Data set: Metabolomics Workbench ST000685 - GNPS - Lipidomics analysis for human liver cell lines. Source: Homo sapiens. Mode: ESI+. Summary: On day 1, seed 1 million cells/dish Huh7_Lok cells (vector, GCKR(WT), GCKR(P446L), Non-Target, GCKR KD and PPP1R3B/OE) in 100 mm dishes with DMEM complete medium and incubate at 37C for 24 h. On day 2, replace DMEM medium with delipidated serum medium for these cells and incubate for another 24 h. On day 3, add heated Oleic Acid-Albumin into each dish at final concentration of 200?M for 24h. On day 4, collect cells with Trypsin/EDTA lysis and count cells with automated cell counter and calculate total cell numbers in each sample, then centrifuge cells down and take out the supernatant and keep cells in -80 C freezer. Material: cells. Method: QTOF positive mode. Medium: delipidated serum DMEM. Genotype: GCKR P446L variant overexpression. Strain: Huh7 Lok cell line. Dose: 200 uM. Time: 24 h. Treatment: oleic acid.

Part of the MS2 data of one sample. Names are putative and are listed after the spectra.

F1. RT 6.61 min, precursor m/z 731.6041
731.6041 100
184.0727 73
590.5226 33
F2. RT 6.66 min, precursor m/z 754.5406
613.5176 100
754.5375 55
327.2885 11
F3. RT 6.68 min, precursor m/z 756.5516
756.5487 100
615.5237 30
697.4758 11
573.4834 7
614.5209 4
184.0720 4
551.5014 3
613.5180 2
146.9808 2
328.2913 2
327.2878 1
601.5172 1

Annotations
F1 (731.6041): Fragments are those of a sphingomyelin. Mass fits SM 36:1;O2, C41H83N2O6P, as [M+H]+.
Fragment ions: 184.0727 = C5H15NO4P+; 590.5226 = C34H73NO4P+; 731.6041 = C41H84N2O6P+ precursor
F2 (754.5406): Composition C42H77NO8P+; not identified further.
Fragment ions: 327.2885 = C20H39O3+; 613.5176 = C40H69O4+; 754.5375 = C42H77NO8P+ precursor
F3 (756.5516): Ion C42H79NO8P+, likely [M+H]+ of C42H78NO8P; structure open. Likely class: Glycerophospholipids.
Fragment ions: 184.0720 = C5H15NO4P+; 327.2878 = C20H39O3+; 551.5014 = C35H67O4+; 573.4834 = C37H65O4+; 613.5180 = C40H69O4+; 614.5209 = C36H73NO4P+; 697.4758 = C39H70O8P+; 756.5487 = C42H79NO8P+ precursor
